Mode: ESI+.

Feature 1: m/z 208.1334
[99.0441, 2] <C5H7O2+>
[113.0597, 2] <C6H9O2+>
[115.0753, 1] <C6H11O2+>
[143.0705, 1]
[155.0702, 2]
[172.1119, 2] <C12H14N+>
[173.0810, 3]
[190.0857, 2]
[190.1225, 10] <C12H16NO+>
[208.1331, 100] <C12H18NO2+ precursor>
ID: The ion is C12H18NO2+. Observed at 58 s.

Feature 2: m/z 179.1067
[81.0449, 1]
[85.0649, 2] <C5H9O+>
[89.0598, 2]
[95.0855, 1] <C7H11+>
[121.0647, 4] <C8H9O+>
[122.0725, 4] <C8H10O+•>
[136.0882, 3] <C9H12O+•>
[137.0960, 2] <C9H13O+>
[161.0961, 16] <C11H13O+>
[179.1063, 100] <C11H15O2+ precursor>
ID: The ion is C11H15O2+. Observed at 61 s.

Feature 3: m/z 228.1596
[86.0965, 14] <C5H12N+>
[100.0758, 2] <C5H10NO+>
[147.1045, 3] <C10H13N+•>
[168.1019, 2] <C9H14NO2+>
[170.1175, 3] <C9H16NO2+>
[182.1171, 2] <C10H16NO2+>
[210.1127, 3]
[210.1490, 20] <C12H20NO2+>
[210.1953, 2]
[228.1594, 100] <C12H22NO3+ precursor>
ID: Ion C12H22NO3+, likely [M+H]+ of C12H21NO3; structure open. Observed at 63 s.

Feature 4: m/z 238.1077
[91.0542, 18] <C7H7+>
[107.0855, 13] <C8H11+>
[119.0492, 49] <C8H7O+>
[124.0757, 6] <C7H10NO+>
[171.0653, 6] <C8H11O4+>
[178.0862, 74] <C10H12NO2+>
[179.0702, 100] <C10H11O3+>
[220.0971, 10] <C12H14NO3+>
[220.1324, 6]
[238.1076, 98] <C12H16NO4+ precursor>
ID: Ion C12H16NO4+, likely [M+H]+ of C12H15NO4; structure open. Observed at 67 s.

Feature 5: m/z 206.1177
[86.0602, 3] <C4H8NO+>
[99.0442, 3] <C5H7O2+>
[112.0757, 4] <C6H10NO+>
[118.0863, 17] <C5H12NO2+>
[136.0618, 6]
[160.1122, 4] <C11H14N+>
[171.0655, 4]
[174.1126, 6]
[188.1066, 4] <C12H14NO+>
[206.1181, 100] <C12H16NO2+ precursor>
ID: The ion is C12H16NO2+. Observed at 74 s.

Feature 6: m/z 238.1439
[91.0542, 6] <C7H7+>
[107.0856, 5] <C8H11+>
[119.0492, 16] <C8H7O+>
[124.0756, 3] <C7H10NO+>
[147.0635, 5]
[178.0862, 30] <C10H12NO2+>
[179.0702, 35] <C10H11O3+>
[220.0981, 6]
[220.1311, 3]
[238.1438, 100] <C13H20NO3+ precursor>
ID: The ion is C13H20NO3+. Observed at 62 s.

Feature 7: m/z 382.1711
[98.0602, 7] <C5H8NO+>
[126.0550, 29] <C6H8NO2+>
[138.0550, 100] <C7H8NO2+>
[144.0656, 23] <C6H10NO3+>
[168.0656, 35] <C8H10NO3+>
[186.0761, 33] <C8H12NO4+>
[204.0868, 39] <C8H14NO5+>
[210.0763, 9] <C10H12NO4+>
[270.0975, 11] <C12H16NO6+>
[290.1239, 7] <C12H20NO7+>
ID: Ion C15H28NO10+, likely [M+H]+ of C15H27NO10; structure open. Class: Organooxygen compounds. Observed at 68 s.

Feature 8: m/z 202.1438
[86.0965, 100] <C5H12N+>
[98.0601, 3]
[111.0441, 3]
[128.0706, 3]
[129.0547, 3]
[140.0703, 3]
[142.0863, 9] <C7H12NO2+>
[184.0965, 2]
[202.1437, 33] <C10H20NO3+ precursor>
ID: The ion is C10H20NO3+. Class: Carboxylic acids and derivatives. Observed at 57 s.

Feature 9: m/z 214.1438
[86.0965, 71] <C5H12N+>
[88.0394, 5] <C3H6NO2+>
[95.0492, 7] <C6H7O+>
[123.0441, 7]
[141.0546, 63] <C7H9O3+>
[154.0862, 9] <C8H12NO2+>
[154.1227, 7] <C9H16NO+>
[172.0966, 7] <C8H14NO3+>
[196.1329, 12] <C11H18NO2+>
[214.1434, 100] <C11H20NO3+ precursor>
ID: The ion is C11H20NO3+. Observed at 62 s.

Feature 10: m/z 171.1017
[83.0493, 5] <C5H7O+>
[93.0700, 14] <C7H9+>
[95.0492, 100] <C6H7O+>
[109.0649, 67] <C7H9O+>
[111.0441, 6] <C6H7O2+>
[111.0804, 18] <C7H11O+>
[125.0598, 36] <C7H9O2+>
[135.0804, 13]
[153.0911, 31] <C9H13O2+>
[171.1013, 12] <C9H15O3+ precursor>
ID: The ion is C9H15O3+. Observed at 72 s.
Chance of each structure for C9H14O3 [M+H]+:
nonane-2,5,8-trione, CC(=O)CCC(=O)CCC(C)=O: 0.11
something else: 0.89

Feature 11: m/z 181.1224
[83.0493, 2]
[123.0447, 2]
[123.0804, 100]
[139.0754, 27] <C8H11O2+>
[163.0868, 10]
[181.1224, 15] <C11H17O2+ precursor>
ID: The ion is C11H17O2+. Observed at 66 s.

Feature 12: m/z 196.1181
[75.0443, 100] <C3H7O2+>
[85.0285, 22] <C4H5O2+>
[87.0441, 52] <C4H7O2+>
[99.0440, 11] <C5H7O2+>
[101.0597, 16] <C5H9O2+>
[129.0545, 25] <C6H9O3+>
[136.0757, 14]
[147.0651, 16] <C6H11O4+>
[164.0569, 19]
[178.0861, 39]
ID: Ion C7H18NO5+, likely [M+NH4]+ of C7H14O5; structure open. Class: Organooxygen compounds. Observed at 58 s.
Chance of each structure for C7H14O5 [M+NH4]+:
2-(dimethoxymethyl)oxolane-3,4-diol, COC(OC)C1OCC(O)C1O: 0.04
5-(hydroxymethyl)-2,4-dimethoxyoxolan-3-ol, COC1OC(CO)C(OC)C1O: 0.03
2-(hydroxymethyl)-4,5-dimethoxyoxolan-3-ol, COC1OC(CO)C(O)C1OC: 0.03
something else: 0.90

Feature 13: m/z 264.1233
[144.0656, 16] <C6H10NO3+>
[158.0602, 2] <C10H8NO+>
[190.0709, 2]
[204.1018, 2] <C12H14NO2+>
[218.1169, 2] <C13H16NO2+>
[232.1181, 2]
[236.0913, 2] <C12H14NO4+>
[246.1109, 4]
[246.1481, 2]
[264.1238, 100] <C14H18NO4+ precursor>
ID: The ion is C14H18NO4+. Observed at 71 s.

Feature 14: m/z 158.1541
[85.0649, 100] <C5H9O+>
[86.0965, 57] <C5H12N+>
[98.0964, 2]
[99.0441, 2]
[106.9919, 3]
[112.0758, 2]
[125.0025, 4]
[126.0913, 2]
[158.1539, 38] <C9H20NO+ precursor>
ID: Ion C9H20NO+, likely [M+H]+ of C9H19NO; structure open. Observed at 63 s.
Chance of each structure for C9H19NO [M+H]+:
5-(diethylamino)pentan-2-one, CCN(CC)CCCC(C)=O: 0.24
something else: 0.76

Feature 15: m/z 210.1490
[85.0285, 6] <C4H5O2+>
[87.0442, 14] <C4H7O2+>
[99.0441, 4] <C5H7O2+>
[129.0548, 4]
[143.0704, 3]
[164.1070, 4] <C10H14NO+>
[192.0648, 5]
[192.1007, 6]
[192.1378, 4] <C12H18NO+>
[210.1487, 100] <C12H20NO2+ precursor>
ID: The ion is C12H20NO2+. Observed at 79 s.

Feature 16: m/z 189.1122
[81.0700, 7] <C6H9+>
[83.0493, 6]
[93.0699, 16] <C7H9+>
[95.0492, 100] <C6H7O+>
[109.0648, 53] <C7H9O+>
[111.0805, 18] <C7H11O+>
[127.0754, 4] <C7H11O2+>
[135.0804, 10]
[153.0910, 62] <C9H13O2+>
[171.1016, 9] <C9H15O3+>
ID: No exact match. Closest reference: a known compound, CC=CC(CC(=O)O)CC(=O)O ([M+H]+ 173.0808), shifted by +16.0313 (+CH4). Ion C9H17O4+, neutral C9H16O4. The scaffold is a hypothesis. Observed at 72 s.

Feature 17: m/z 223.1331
[101.0598, 50] <C5H9O2+>
[123.0805, 100]
[149.0234, 6]
[177.0900, 6]
[179.0815, 2]
[205.0617, 3]
[205.0978, 7]
[205.1226, 11] <C13H17O2+>
[206.0804, 3]
[223.1344, 5] <C13H19O3+ precursor>
ID: The ion is C13H19O3+. Observed at 68 s.

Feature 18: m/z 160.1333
[86.0965, 100] <C5H12N+>
[101.0598, 17] <C5H9O2+>
[113.9637, 5]
[160.1332, 28] <C8H18NO2+ precursor>
ID: The ion is C8H18NO2+. Class: Carboxylic acids and derivatives. Observed at 62 s.

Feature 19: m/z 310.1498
[85.0286, 23] <C4H5O2+>
[116.0706, 77] <C5H10NO2+>
[127.0392, 18] <C6H7O3+>
[130.0863, 21] <C6H12NO2+>
[158.0813, 42] <C7H12NO3+>
[242.1022, 17] <C11H16NO5+>
[260.1133, 22] <C11H18NO6+>
[274.1283, 26] <C12H20NO6+>
[292.1395, 100] <C12H22NO7+>
[293.1150, 27]
ID: Ion formula probably C12H24NO8+. Observed at 59 s.

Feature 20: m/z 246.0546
[86.0965, 10] <C5H12N+>
[95.0604, 18] <C5H7N2+>
[97.0760, 4] <C5H9N2+>
[109.0760, 4] <C6H9N2+>
[111.0553, 13] <C5H7N2O+>
[138.1025, 28] <C7H12N3+>
[152.0818, 6] <C7H10N3O+>
[200.0488, 57] <C7H10N3O2S+>
[218.0596, 3] <C7H12N3O3S+>
[246.0544, 100] <C8H12N3O4S+ precursor>
ID: Ion formula probably C8H12N3O4S+. Observed at 69 s.

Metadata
Source given for the study: environmental samples
Mass spectrometer: Q Exactive
Preparation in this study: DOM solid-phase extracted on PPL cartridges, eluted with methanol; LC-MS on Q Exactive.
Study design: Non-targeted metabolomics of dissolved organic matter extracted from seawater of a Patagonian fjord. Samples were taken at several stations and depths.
Extract: PPL solid-phase extraction, methanol
Material: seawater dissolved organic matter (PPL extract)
Setting: water depth 12 m
Dataset: DOM - Patagonia Fjord
